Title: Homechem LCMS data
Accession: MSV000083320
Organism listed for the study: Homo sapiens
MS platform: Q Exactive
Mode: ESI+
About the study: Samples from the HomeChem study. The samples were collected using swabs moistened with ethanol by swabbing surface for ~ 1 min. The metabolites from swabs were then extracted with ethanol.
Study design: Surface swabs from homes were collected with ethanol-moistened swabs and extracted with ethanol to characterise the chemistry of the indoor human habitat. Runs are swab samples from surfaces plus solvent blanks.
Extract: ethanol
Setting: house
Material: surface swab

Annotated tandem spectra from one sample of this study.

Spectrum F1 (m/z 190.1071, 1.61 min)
100.0390, 8 (C4H6NO2+) / 102.0548, 7 (C4H8NO2+) / 118.0862, 7 (C5H12NO2+) / 144.0653, 8 (C6H10NO3+) / 144.1017, 100 (C7H14NO2+) / 149.0231, 19 / 162.0544, 9 / 162.1117, 6 (C7H16NO3+)
172.1202, 6 / 190.1084, 11 (precursor)
Which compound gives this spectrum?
The ion is C8H16NO4+. Class: Carboxylic acids and derivatives. Confidence 1.00.

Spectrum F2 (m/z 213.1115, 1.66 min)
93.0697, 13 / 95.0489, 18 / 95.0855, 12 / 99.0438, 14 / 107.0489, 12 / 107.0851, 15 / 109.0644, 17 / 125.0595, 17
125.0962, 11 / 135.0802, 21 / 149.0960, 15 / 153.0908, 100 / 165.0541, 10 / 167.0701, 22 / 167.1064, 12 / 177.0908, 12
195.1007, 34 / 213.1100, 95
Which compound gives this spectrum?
Unassigned.

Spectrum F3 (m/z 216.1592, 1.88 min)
82.0651, 2 (C5H8N+) / 86.0600, 3 (C4H8NO+) / 95.0854, 5 (C7H11+) / 114.1274, 5 (C7H16N+) / 124.1118, 1 (C8H14N+) / 128.1065, 2 (C7H14NO+) / 130.1224, 3 (C7H16NO+) / 134.0056, 2
138.1275, 13 (C9H16N+) / 142.1224, 19 (C8H16NO+) / 150.1275, 14 (C10H16N+) / 152.0162, 1 / 168.1380, 21 (C10H18NO+) / 169.9726, 2 / 170.1541, 3 (C10H20NO+) / 180.1381, 5 (C11H18NO+)
198.1483, 8 (C11H20NO2+) / 216.1591, 100 (precursor)
Which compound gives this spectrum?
The ion is C11H22NO3+. Confidence 0.99.

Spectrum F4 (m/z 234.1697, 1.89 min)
95.0853, 13 (C7H11+) / 104.0705, 11 (C4H10NO2+) / 130.1223, 27 (C7H16NO+) / 142.1225, 40 (C8H16NO+) / 150.1277, 11 (C10H16N+) / 156.1385, 13 (C9H18NO+) / 168.1382, 21 (C10H18NO+) / 174.1485, 21 (C9H20NO2+)
198.1487, 14 (C11H20NO2+) / 216.1595, 100 (C11H22NO3+) / 234.1699, 31 (precursor)
Best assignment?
Ion C11H24NO4+, likely [M+H]+ of C11H23NO4; structure open. Confidence 0.98.
Chance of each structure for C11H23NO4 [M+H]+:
  CCCCCC(O)C1NC(CO)C(O)C1O (0.19)
  Sinbaglustat, CCCCCN1CC(O)C(O)C(O)C1CO (0.07)
  not listed (0.74)

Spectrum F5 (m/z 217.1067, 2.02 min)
79.0543, 16 (C6H7+) / 81.0335, 2 / 81.0699, 1 / 97.0647, 27 (C6H9O+) / 111.0437, 2 / 115.0752, 10 (C6H11O2+) / 125.0595, 24 (C7H9O2+) / 137.0959, 2
143.0700, 100 (C7H11O3+) / 144.0810, 2 / 153.0907, 2 / 155.0697, 6 (C8H11O3+) / 161.0806, 15 (C7H13O4+) / 199.0280, 1 / 217.1064, 37 (precursor)
What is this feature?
Ion formula probably C10H17O5+. Confidence 0.85.

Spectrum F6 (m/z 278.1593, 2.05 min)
83.0854, 14 (C6H11+) / 86.0601, 32 (C4H8NO+) / 95.0854, 5 (C7H11+) / 97.0280, 4 / 99.0438, 7 (C5H7O2+) / 104.0704, 100 (C4H10NO2+) / 110.0962, 7 (C7H12N+) / 122.0809, 57 (C4H12NO3+)
133.0643, 12 (C9H9O+) / 138.0912, 11 (C8H12NO+) / 156.1017, 15 (C8H14NO2+) / 172.1330, 8 (C9H18NO2+) / 186.1483, 5 (C10H20NO2+) / 188.1276, 5 (C9H18NO3+) / 242.1384, 24 (C12H20NO4+) / 260.1229, 5
260.1487, 68 (C12H22NO5+) / 278.1580, 28 (precursor)
What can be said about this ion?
Ion C12H24NO6+, likely [M+H]+ of C12H23NO6; structure open. Confidence 0.98.
Chance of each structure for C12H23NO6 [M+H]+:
  O=C(O)CCCCCCC(=O)NC(CO)(CO)CO (in silico) (0.21)
  not listed (0.79)

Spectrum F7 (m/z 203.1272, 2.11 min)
81.0698, 1 / 83.0855, 100 (C6H11+) / 87.0804, 4 / 91.0542, 5 (C7H7+) / 93.0698, 25 (C7H9+) / 95.0490, 2 / 111.0803, 30 (C7H11O+) / 129.0907, 8 (C7H13O2+)
145.1010, 2 / 157.1012, 1 / 203.1273, 54 (precursor)
Identity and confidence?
The ion is C10H19O4+. Confidence 0.99.

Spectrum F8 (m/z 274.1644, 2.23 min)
79.0543, 3 (C6H7+) / 81.0697, 1 / 83.0854, 1 / 86.0600, 4 (C4H8NO+) / 87.0440, 1 (C4H7O2+) / 97.1010, 2 (C7H13+) / 104.0704, 1 (C4H10NO2+) / 107.0853, 4 (C8H11+)
124.1119, 18 (C8H14N+) / 125.0959, 2 (C8H13O+) / 152.1067, 11 (C9H14NO+) / 170.1173, 26 (C9H16NO2+) / 189.1119, 1 (C9H17O4+) / 192.1377, 1 (C12H18NO+) / 220.1327, 2 (C13H18NO2+) / 238.1432, 2 (C13H20NO3+)
256.1539, 20 (C13H22NO4+) / 274.1644, 100 (precursor)
Annotation?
Ion C13H24NO5+, likely [M+H]+ of C13H23NO5; structure open. Confidence 0.97.

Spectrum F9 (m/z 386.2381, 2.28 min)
87.0441, 100 (C4H7O2+) / 89.0597, 41 (C4H9O2+) / 103.0387, 42 (C4H7O3+) / 104.0703, 8 / 109.0643, 4 (C7H9O+) / 113.0596, 9 (C6H9O2+) / 131.0698, 13 (C6H11O3+) / 133.0857, 30 (C6H13O3+)
146.0807, 11 / 147.0640, 6 (C6H11O4+) / 149.0592, 5 (C9H9O2+) / 175.0957, 8 (C8H15O4+) / 177.0544, 5 (C10H9O3+) / 177.1125, 4 (C8H17O4+) / 209.0807, 6 (C11H13O4+) / 312.1067, 5
341.1792, 22 (C14H29O9+) / 368.2094, 6
Annotation?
Ion C16H36NO9+, likely [M+NH4]+ of C16H32O9; structure open. Confidence 0.94.
Chance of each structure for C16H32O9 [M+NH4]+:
  CCOC(=O)COCCOCCOCCOCCOCCOCCO (0.11)
  OCCOCCOCCOC=COCCOCCOCCOCCO (in silico) (0.03)
  not listed (0.86)

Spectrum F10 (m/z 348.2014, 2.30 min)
79.0540, 5 (C6H7+) / 86.0601, 3 (C4H8NO+) / 88.0391, 2 (C3H6NO2+) / 97.1009, 1 (C7H13+) / 107.0853, 4 (C8H11+) / 124.1119, 27 (C8H14N+) / 152.1065, 13 (C9H14NO+) / 170.1173, 31 (C9H16NO2+)
226.1439, 4 (C12H20NO3+) / 256.1288, 5 / 256.1543, 22 (C13H22NO4+) / 267.1594, 2 (C15H23O4+) / 274.1648, 3 (C13H24NO5+) / 276.1126, 1 / 288.1450, 3 / 302.1707, 4
330.1902, 7 (C16H28NO6+) / 348.2021, 100 (precursor)
What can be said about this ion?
Ion C16H30NO7+, likely [M+H]+ of C16H29NO7; structure open. Confidence 0.72.

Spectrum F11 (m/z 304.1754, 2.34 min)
86.0601, 23 (C4H8NO+) / 91.0541, 12 (C7H7+) / 104.0704, 50 (C4H10NO2+) / 109.1011, 7 (C8H13+) / 154.1225, 15 (C9H16NO+) / 198.1486, 27 (C11H20NO2+) / 208.1330, 14 (C12H18NO2+) / 210.1489, 10 (C12H20NO2+)
226.1437, 14 (C12H20NO3+) / 238.1432, 12 (C13H20NO3+) / 240.1591, 6 (C13H22NO3+) / 244.1541, 41 (C12H22NO4+) / 256.1542, 7 (C13H22NO4+) / 258.1696, 100 (C13H24NO4+) / 268.1532, 19 (C14H22NO4+) / 276.1798, 61 (C13H26NO5+)
286.1643, 87 (C14H24NO5+) / 304.1747, 56 (precursor)
What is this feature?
Ion C14H26NO6+, likely [M+H]+ of C14H25NO6; structure open. Confidence 0.84.

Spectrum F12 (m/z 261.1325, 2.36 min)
79.0543, 8 (C6H7+) / 81.0698, 15 (C6H9+) / 95.0854, 100 (C7H11+) / 105.0698, 11 (C8H9+) / 120.0806, 6 / 123.0802, 69 (C8H11O+) / 133.0645, 3 / 141.0907, 26 (C8H13O2+)
151.0749, 21 (C9H11O2+) / 159.1014, 29 (C8H15O3+) / 169.0856, 6 (C9H13O3+) / 187.0962, 8 (C9H15O4+) / 199.0636, 4 / 215.0586, 14 / 233.0697, 5 / 243.0540, 6
243.1213, 12 / 261.1303, 14 (precursor)
Best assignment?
Ion formula probably C12H21O6+. Confidence 0.63.

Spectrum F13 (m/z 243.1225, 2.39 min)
79.0543, 12 (C6H7+) / 81.0699, 19 (C6H9+) / 95.0490, 1 / 95.0854, 34 (C7H11+) / 101.0231, 2 / 105.0697, 18 (C8H9+) / 123.0802, 100 (C8H11O+) / 133.0645, 4
141.0907, 12 (C8H13O2+) / 151.0751, 30 (C9H11O2+) / 169.0856, 7 (C9H13O3+) / 187.0961, 12 (C9H15O4+) / 243.1222, 17 (precursor)
Annotation?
The ion is C12H19O5+. Confidence 0.99.

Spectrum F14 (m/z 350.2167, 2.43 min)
86.0600, 3 / 91.0540, 2 / 93.0697, 1 / 104.0704, 100 (C4H10NO2+) / 109.1010, 5 (C8H13+) / 119.0856, 2 / 122.0809, 2 / 137.0959, 2
154.1222, 13 (C9H16NO+) / 166.1221, 1 / 228.1598, 1 / 229.1429, 2 / 258.1698, 2 / 332.2099, 1 / 350.2170, 89 (precursor)
Which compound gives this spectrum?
Ion formula probably C16H32NO7+. Another ion of the same compound would help confirm this. Confidence 0.67.

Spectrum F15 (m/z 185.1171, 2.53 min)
79.0543, 5 (C6H7+) / 81.0699, 27 (C6H9+) / 93.0698, 8 (C7H9+) / 95.0854, 10 (C7H11+) / 97.0647, 7 (C6H9O+) / 107.0854, 5 (C8H11+) / 113.0596, 3 / 121.1010, 100 (C9H13+)
123.1166, 30 (C9H15+) / 125.0594, 20 (C7H9O2+) / 125.0961, 4 (C8H13O+) / 139.1115, 44 (C9H15O+) / 141.0543, 4 (C7H9O3+) / 149.0959, 9 (C10H13O+) / 153.0543, 6 / 157.1006, 3
167.1064, 26 (C10H15O2+) / 185.1168, 23 (precursor)
Annotation?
The ion is C10H17O3+. Confidence 1.00.

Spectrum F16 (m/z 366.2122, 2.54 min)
79.0542, 4 (C6H7+) / 86.0600, 39 (C4H8NO+) / 97.1010, 6 (C7H13+) / 104.0704, 94 (C4H10NO2+) / 107.0853, 6 (C8H11+) / 122.0810, 62 (C4H12NO3+) / 124.1119, 22 (C8H14N+) / 125.0959, 8 (C8H13O+)
152.1067, 10 (C9H14NO+) / 170.1172, 28 (C9H16NO2+) / 189.1115, 6 (C9H17O4+) / 227.1273, 4 / 245.1383, 4 (C12H21O5+) / 256.1539, 38 (C13H22NO4+) / 274.1641, 11 (C13H24NO5+) / 330.1904, 10 (C16H28NO6+)
348.2012, 100 (C16H30NO7+) / 366.2126, 22 (precursor)
What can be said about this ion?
Ion C16H32NO8+, likely [M+H]+ of C16H31NO8; structure open. Confidence 0.96.

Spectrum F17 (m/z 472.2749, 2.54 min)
83.0491, 24 (C5H7O+) / 87.0440, 55 (C4H7O2+) / 89.0597, 100 (C4H9O2+) / 99.0440, 35 (C5H7O2+) / 111.0440, 30 (C6H7O2+) / 122.0143, 6 / 125.0593, 13 (C7H9O2+) / 131.0699, 8 (C6H11O3+)
133.0858, 54 (C6H13O3+) / 137.0594, 9 (C8H9O2+) / 151.0965, 7 (C6H15O4+) / 155.0700, 19 (C8H11O3+) / 161.9389, 6 / 173.0810, 7 (C8H13O4+) / 175.0955, 7 (C8H15O4+) / 264.2643, 6
411.2232, 8 (C18H35O10+) / 455.2466, 59 (C20H39O11+)
What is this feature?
Ion C20H42NO11+, likely [M+NH4]+ of C20H38O11; structure open. Confidence 0.93.
Chance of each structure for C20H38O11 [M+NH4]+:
  OCCOCCOCCOCCOC1COC2C(OCCOCCOCCO)COC12 (in silico) (0.12)
  OCCOCCOCCOCCOC=COC=COCCOCCOCCOCCO (in silico) (0.03)
  not listed (0.85)

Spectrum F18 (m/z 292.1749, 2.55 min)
79.0543, 2 / 83.0855, 2 / 86.0600, 32 (C4H8NO+) / 97.1010, 8 (C7H13+) / 99.0802, 2 / 104.0704, 100 (C4H10NO2+) / 107.0852, 4 / 122.0809, 57 (C4H12NO3+)
124.1118, 10 (C8H14N+) / 125.0959, 8 (C8H13O+) / 152.1067, 7 (C9H14NO+) / 170.1172, 17 (C9H16NO2+) / 171.1011, 2 / 189.1116, 5 (C9H17O4+) / 238.1433, 2 / 256.1539, 25 (C13H22NO4+)
274.1644, 78 (C13H24NO5+) / 292.1748, 31 (precursor)
Identity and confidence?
Ion C13H26NO6+, likely [M+H]+ of C13H25NO6; structure open. Confidence 0.95.
Chance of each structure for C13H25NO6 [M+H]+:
  O=C(O)CCCCCCCC(=O)NC(CO)(CO)CO (in silico) (0.20)
  not listed (0.80)

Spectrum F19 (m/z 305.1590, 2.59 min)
79.0543, 17 (C6H7+) / 81.0699, 12 (C6H9+) / 83.0492, 8 (C5H7O+) / 87.0440, 7 (C4H7O2+) / 93.0698, 31 (C7H9+) / 95.0854, 8 (C7H11+) / 105.0697, 7 (C8H9+) / 107.0854, 23 (C8H11+)
119.0854, 8 (C9H11+) / 121.1010, 100 (C9H13+) / 131.0854, 30 (C10H11+) / 139.1115, 28 (C9H15O+) / 149.0959, 41 (C10H13O+) / 167.1065, 42 (C10H15O2+) / 177.0909, 7 (C11H13O2+) / 185.1170, 19 (C10H17O3+)
195.1012, 12 (C11H15O3+) / 305.1600, 45 (precursor)
Best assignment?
Ion C14H25O7+, likely [M+H]+ of C14H24O7; structure open. Confidence 0.81.

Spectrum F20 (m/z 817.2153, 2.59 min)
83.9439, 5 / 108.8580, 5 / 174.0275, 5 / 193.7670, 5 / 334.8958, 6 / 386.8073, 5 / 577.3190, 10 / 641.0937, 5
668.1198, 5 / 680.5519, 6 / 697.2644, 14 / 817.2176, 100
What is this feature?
Unassigned.
